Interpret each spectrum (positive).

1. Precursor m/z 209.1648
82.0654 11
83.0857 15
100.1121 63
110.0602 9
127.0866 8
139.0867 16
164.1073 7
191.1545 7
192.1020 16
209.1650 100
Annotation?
The ion is C12H21N2O+. Retention 3.2 min.
Peak assignments: 82.0654 C5H8N+ loss of C7H13NO | 83.0857 C6H11+ loss of C6H10N2O | 100.1121 C6H14N+ loss of C6H7NO | 110.0602 C6H8NO+ loss of C6H13N | 127.0866 C6H11N2O+ loss of C6H10 | 139.0867 C7H11N2O+ loss of C5H10 | 164.1073 C10H14NO+ loss of C2H7N | 191.1545 C12H19N2+ loss of H2O | 209.1650 C12H21N2O+ (precursor)

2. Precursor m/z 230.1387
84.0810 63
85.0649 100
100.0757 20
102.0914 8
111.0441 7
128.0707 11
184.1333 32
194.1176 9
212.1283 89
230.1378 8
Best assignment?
C11H20NO4+; most likely C11H19NO4 as [M+H]+. No structure assigned. Retention 3.2 min.
Peak assignments: 84.0810 C5H10N+ loss of C6H10O4 | 85.0649 C5H9O+ loss of C6H11NO3 | 100.0757 C5H10NO+ loss of C6H10O3 | 102.0914 C5H12NO+ loss of C6H8O3 | 111.0441 C6H7O2+ loss of C5H13NO2 | 128.0707 C6H10NO2+ loss of C5H10O2 | 184.1333 C10H18NO2+ loss of CH2O2 | 194.1176 C11H16NO2+ loss of 2 H2O | 212.1283 C11H18NO3+ loss of H2O | 230.1378 C11H20NO4+ (precursor)

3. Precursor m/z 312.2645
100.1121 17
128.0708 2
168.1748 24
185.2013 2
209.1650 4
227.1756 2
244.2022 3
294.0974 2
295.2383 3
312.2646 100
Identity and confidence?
The ion is C17H34N3O2+. Retention 3.2 min.
Peak assignments: 100.1121 C6H14N+ | 128.0708 C6H10NO2+ loss of C11H24N2 | 168.1748 C11H22N+ loss of C6H12N2O2 | 185.2013 C11H25N2+ loss of C6H9NO2 | 209.1650 C12H21N2O+ loss of C5H13NO | 227.1756 C12H23N2O2+ loss of C5H11N | 244.2022 C12H26N3O2+ loss of C5H8 | 295.2383 C17H31N2O2+ loss of NH3 | 312.2646 C17H34N3O2+ (precursor)

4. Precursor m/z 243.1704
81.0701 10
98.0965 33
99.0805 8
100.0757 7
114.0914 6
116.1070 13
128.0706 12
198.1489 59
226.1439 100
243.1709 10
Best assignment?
The ion is C12H23N2O3+. Retention 3.2 min.
Peak assignments: 81.0701 C6H9+ loss of C6H14N2O3 | 98.0965 C6H12N+ loss of C6H11NO3 | 99.0805 C6H11O+ loss of C6H12N2O2 | 100.0757 C5H10NO+ loss of C7H13NO2 | 114.0914 C6H12NO+ loss of C6H11NO2 | 116.1070 C6H14NO+ loss of C6H9NO2 | 128.0706 C6H10NO2+ loss of C6H13NO | 198.1489 C11H20NO2+ loss of CH3NO | 226.1439 C12H20NO3+ loss of NH3 | 243.1709 C12H23N2O3+ (precursor)

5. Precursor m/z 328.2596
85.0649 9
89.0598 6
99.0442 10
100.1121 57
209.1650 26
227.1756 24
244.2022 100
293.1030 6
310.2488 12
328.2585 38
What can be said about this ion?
C17H34N3O3+; most likely C17H33N3O3 as [M+H]+. No structure assigned. Retention 3.2 min.
Peak assignments: 85.0649 C5H9O+ | 99.0442 C5H7O2+ | 100.1121 C6H14N+ | 209.1650 C12H21N2O+ loss of C5H13NO2 | 227.1756 C12H23N2O2+ loss of C5H11NO | 244.2022 C12H26N3O2+ loss of C5H8O | 310.2488 C17H32N3O2+ loss of H2O | 328.2585 C17H34N3O3+ (precursor)

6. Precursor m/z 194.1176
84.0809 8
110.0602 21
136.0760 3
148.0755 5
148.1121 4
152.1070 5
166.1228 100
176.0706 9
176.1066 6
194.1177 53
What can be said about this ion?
The ion is C11H16NO2+. Retention 3.2 min.
Peak assignments: 84.0809 C5H10N+ loss of C6H6O2 | 110.0602 C6H8NO+ loss of C5H8O | 148.0755 C9H10NO+ loss of C2H6O | 148.1121 C10H14N+ loss of CH2O2 | 152.1070 C9H14NO+ loss of C2H2O | 166.1228 C10H16NO+ loss of CO | 176.1066 C11H14NO+ loss of H2O | 194.1177 C11H16NO2+ (precursor)

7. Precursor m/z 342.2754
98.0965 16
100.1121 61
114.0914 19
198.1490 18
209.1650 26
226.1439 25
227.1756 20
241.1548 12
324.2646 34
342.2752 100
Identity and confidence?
C18H36N3O3+; most likely C18H35N3O3 as [M+H]+. No structure assigned. Class: Fatty Acyls. Retention 3.3 min.
Peak assignments: 98.0965 C6H12N+ | 100.1121 C6H14N+ | 114.0914 C6H12NO+ | 198.1490 C11H20NO2+ loss of C7H16N2O | 209.1650 C12H21N2O+ loss of C6H15NO2 | 226.1439 C12H20NO3+ loss of C6H16N2 | 227.1756 C12H23N2O2+ loss of C6H13NO | 241.1548 C12H21N2O3+ loss of C6H15N | 324.2646 C18H34N3O2+ loss of H2O | 342.2752 C18H36N3O3+ (precursor)

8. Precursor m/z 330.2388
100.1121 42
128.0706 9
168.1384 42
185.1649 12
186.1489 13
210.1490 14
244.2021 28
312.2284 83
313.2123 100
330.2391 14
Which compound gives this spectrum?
C16H32N3O4+; most likely C16H31N3O4 as [M+H]+. No structure assigned. Retention 3.3 min.
Peak assignments: 100.1121 C6H14N+ | 128.0706 C6H10NO2+ | 168.1384 C10H18NO+ loss of C6H14N2O3 | 185.1649 C10H21N2O+ loss of C6H11NO3 | 186.1489 C10H20NO2+ loss of C6H12N2O2 | 210.1490 C12H20NO2+ loss of C4H12N2O2 | 244.2021 C12H26N3O2+ loss of C4H6O2 | 312.2284 C16H30N3O3+ loss of H2O | 313.2123 C16H29N2O4+ loss of NH3 | 330.2391 C16H32N3O4+ (precursor)

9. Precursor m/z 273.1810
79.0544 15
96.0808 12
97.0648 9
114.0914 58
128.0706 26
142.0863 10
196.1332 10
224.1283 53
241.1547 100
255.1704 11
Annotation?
C13H25N2O4+; most likely C13H24N2O4 as [M+H]+. No structure assigned. Retention 3.4 min.
Peak assignments: 79.0544 C6H7+ loss of C7H18N2O4 | 96.0808 C6H10N+ loss of C7H15NO4 | 97.0648 C6H9O+ loss of C7H16N2O3 | 114.0914 C6H12NO+ loss of C7H13NO3 | 128.0706 C6H10NO2+ loss of C7H15NO2 | 142.0863 C7H12NO2+ loss of C6H13NO2 | 196.1332 C11H18NO2+ loss of C2H7NO2 | 224.1283 C12H18NO3+ loss of CH7NO | 241.1547 C12H21N2O3+ loss of CH4O | 255.1704 C13H23N2O3+ loss of H2O

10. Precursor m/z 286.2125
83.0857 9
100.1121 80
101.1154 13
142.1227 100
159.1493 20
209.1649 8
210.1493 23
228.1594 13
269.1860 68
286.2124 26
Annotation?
C14H28N3O3+; most likely C14H27N3O3 as [M+H]+. No structure assigned. Retention 3.4 min.
Peak assignments: 83.0857 C6H11+ | 100.1121 C6H14N+ loss of C8H14N2O3 | 142.1227 C8H16NO+ loss of C6H12N2O2 | 159.1493 C8H19N2O+ loss of C6H9NO2 | 209.1649 C12H21N2O+ loss of C2H7NO2 | 210.1493 C12H20NO2+ loss of C2H8N2O | 228.1594 C12H22NO3+ loss of C2H6N2 | 269.1860 C14H25N2O3+ loss of NH3 | 286.2124 C14H28N3O3+ (precursor)
Chance of each structure for C14H27N3O3 [M+H]+: CC(=O)NCCCCCCNC(=O)CCCCC(N)=O (in silico), p=0.19 | none of these, p=0.81

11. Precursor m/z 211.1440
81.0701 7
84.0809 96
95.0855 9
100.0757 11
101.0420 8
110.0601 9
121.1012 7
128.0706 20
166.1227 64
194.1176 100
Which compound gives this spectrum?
Unassigned. Retention 3.4 min.

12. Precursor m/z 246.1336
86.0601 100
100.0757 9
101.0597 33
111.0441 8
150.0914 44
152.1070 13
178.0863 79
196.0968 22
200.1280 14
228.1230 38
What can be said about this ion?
C11H20NO5+; most likely C11H19NO5 as [M+H]+. No structure assigned. Class: Carboxylic acids and derivatives. Retention 3.5 min.
Peak assignments: 86.0601 C4H8NO+ loss of C7H12O4 | 100.0757 C5H10NO+ loss of C6H10O4 | 101.0597 C5H9O2+ loss of C6H11NO3 | 111.0441 C6H7O2+ loss of C5H13NO3 | 150.0914 C9H12NO+ loss of C2H8O4 | 152.1070 C9H14NO+ loss of C2H6O4 | 178.0863 C10H12NO2+ loss of CH8O3 | 196.0968 C10H14NO3+ loss of CH6O2 | 200.1280 C10H18NO3+ loss of CH2O2 | 228.1230 C11H18NO4+ loss of H2O
Chance of each structure for C11H19NO5 [M+H]+: 6-[(4-methoxy-4-oxobutyl)amino]-6-oxohexanoic acid, COC(=O)CCCNC(=O)CCCCC(=O)O, p=0.17 | none of these, p=0.83

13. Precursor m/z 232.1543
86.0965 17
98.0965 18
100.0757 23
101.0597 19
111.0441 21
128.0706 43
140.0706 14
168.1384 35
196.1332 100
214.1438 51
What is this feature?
The ion is C11H22NO4+. Retention 3.5 min.
Peak assignments: 86.0965 C5H12N+ loss of C6H10O4 | 98.0965 C6H12N+ loss of C5H10O4 | 100.0757 C5H10NO+ loss of C6H12O3 | 101.0597 C5H9O2+ loss of C6H13NO2 | 111.0441 C6H7O2+ loss of C5H15NO2 | 128.0706 C6H10NO2+ loss of C5H12O2 | 168.1384 C10H18NO+ loss of CH2O2 + H2O | 196.1332 C11H18NO2+ loss of 2 H2O | 214.1438 C11H20NO3+ loss of H2O

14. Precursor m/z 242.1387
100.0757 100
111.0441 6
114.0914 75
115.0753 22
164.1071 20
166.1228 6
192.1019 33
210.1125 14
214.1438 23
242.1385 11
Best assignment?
The ion is C12H20NO4+. Retention 3.5 min.
Peak assignments: 100.0757 C5H10NO+ loss of C7H10O3 | 111.0441 C6H7O2+ loss of C6H13NO2 | 114.0914 C6H12NO+ loss of C6H8O3 | 115.0753 C6H11O2+ loss of C6H9NO2 | 164.1071 C10H14NO+ loss of C2H6O3 | 166.1228 C10H16NO+ loss of C2H4O3 | 192.1019 C11H14NO2+ loss of CH6O2 | 210.1125 C11H16NO3+ loss of CH4O | 214.1438 C11H20NO3+ loss of CO | 242.1385 C12H20NO4+ (precursor)

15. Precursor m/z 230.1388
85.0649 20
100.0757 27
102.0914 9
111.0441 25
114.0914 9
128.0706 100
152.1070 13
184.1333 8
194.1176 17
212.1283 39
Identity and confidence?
C11H20NO4+; most likely C11H19NO4 as [M+H]+. No structure assigned. Retention 3.5 min.
Peak assignments: 85.0649 C5H9O+ loss of C6H11NO3 | 100.0757 C5H10NO+ loss of C6H10O3 | 102.0914 C5H12NO+ loss of C6H8O3 | 111.0441 C6H7O2+ loss of C5H13NO2 | 114.0914 C6H12NO+ loss of C5H8O3 | 128.0706 C6H10NO2+ loss of C5H10O2 | 152.1070 C9H14NO+ loss of C2H6O3 | 184.1333 C10H18NO2+ loss of CH2O2 | 194.1176 C11H16NO2+ loss of 2 H2O | 212.1283 C11H18NO3+ loss of H2O

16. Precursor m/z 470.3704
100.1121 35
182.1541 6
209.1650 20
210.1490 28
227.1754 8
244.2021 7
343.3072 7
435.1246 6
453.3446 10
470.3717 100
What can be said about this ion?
C24H48N5O4+; most likely C24H47N5O4 as [M+H]+. No structure assigned. Retention 3.6 min.
Peak assignments: 100.1121 C6H14N+ | 182.1541 C11H20NO+ | 209.1650 C12H21N2O+ | 210.1490 C12H20NO2+ | 227.1754 C12H23N2O2+ | 244.2021 C12H26N3O2+ | 343.3072 C18H39N4O2+ loss of C6H9NO2 | 453.3446 C24H45N4O4+ loss of NH3 | 470.3717 C24H48N5O4+ (precursor)

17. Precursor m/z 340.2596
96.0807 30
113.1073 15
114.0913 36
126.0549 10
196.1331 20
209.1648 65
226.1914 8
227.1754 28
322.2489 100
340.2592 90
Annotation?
The ion is C18H34N3O3+. Class: Lactams. Retention 3.6 min.
Peak assignments: 96.0807 C6H10N+ | 113.1073 C6H13N2+ | 114.0913 C6H12NO+ | 126.0549 C6H8NO2+ | 196.1331 C11H18NO2+ loss of C7H16N2O | 209.1648 C12H21N2O+ loss of C6H13NO2 | 226.1914 C12H24N3O+ loss of C6H10O2 | 227.1754 C12H23N2O2+ loss of C6H11NO | 322.2489 C18H32N3O2+ loss of H2O | 340.2592 C18H34N3O3+ (precursor)

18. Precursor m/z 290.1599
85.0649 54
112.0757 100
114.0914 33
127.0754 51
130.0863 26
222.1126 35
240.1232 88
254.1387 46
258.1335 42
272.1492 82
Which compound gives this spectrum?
C13H24NO6+; most likely C13H23NO6 as [M+H]+. No structure assigned. Retention 3.6 min.
Peak assignments: 85.0649 C5H9O+ | 112.0757 C6H10NO+ loss of C7H14O5 | 114.0914 C6H12NO+ loss of C7H12O5 | 127.0754 C7H11O2+ loss of C6H13NO4 | 130.0863 C6H12NO2+ loss of C7H12O4 | 222.1126 C12H16NO3+ loss of CH8O3 | 240.1232 C12H18NO4+ loss of CH6O2 | 254.1387 C13H20NO4+ loss of 2 H2O | 258.1335 C12H20NO5+ loss of CH4O | 272.1492 C13H22NO5+ loss of H2O

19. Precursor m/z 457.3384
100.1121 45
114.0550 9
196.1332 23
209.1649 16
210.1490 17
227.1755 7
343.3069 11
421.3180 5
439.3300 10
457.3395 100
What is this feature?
C23H45N4O5+; most likely C23H44N4O5 as [M+H]+. No structure assigned. Retention 3.7 min.
Peak assignments: 100.1121 C6H14N+ | 114.0550 C5H8NO2+ | 196.1332 C11H18NO2+ | 209.1649 C12H21N2O+ | 210.1490 C12H20NO2+ | 227.1755 C12H23N2O2+ | 343.3069 C18H39N4O2+ loss of C5H6O3 | 421.3180 C23H41N4O3+ loss of 2 H2O | 457.3395 C23H45N4O5+ (precursor)

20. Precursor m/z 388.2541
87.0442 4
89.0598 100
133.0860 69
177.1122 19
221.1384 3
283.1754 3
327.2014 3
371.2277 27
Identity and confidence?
C16H34O9, seen as [M+NH4]+; assigned to Octaethylene glycol, OCCOCCOCCOCCOCCOCCOCCOCCO. Class: Organooxygen compounds. Retention 3.7 min.
Peak assignments: 87.0442 C4H7O2+ | 89.0598 C4H9O2+ | 133.0860 C6H13O3+ | 177.1122 C8H17O4+ | 371.2277 C16H35O9+ loss of NH3
Chance of each structure for C16H34O9 [M+NH4]+: Octaethylene glycol, OCCOCCOCCOCCOCCOCCOCCOCCO, p=0.91 | none of these, p=0.09

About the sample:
Source given for the study: environmental samples
Mass spectrometer: Q Exactive
Preparation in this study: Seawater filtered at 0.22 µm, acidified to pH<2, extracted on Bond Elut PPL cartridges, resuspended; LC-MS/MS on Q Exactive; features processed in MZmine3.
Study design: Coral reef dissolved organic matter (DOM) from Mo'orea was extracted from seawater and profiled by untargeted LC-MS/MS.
Setting: coral reef, Mo'orea
Material: seawater DOM (PPL extract)
Method: Q Exactive LC-MS/MS, PPL extract
Title: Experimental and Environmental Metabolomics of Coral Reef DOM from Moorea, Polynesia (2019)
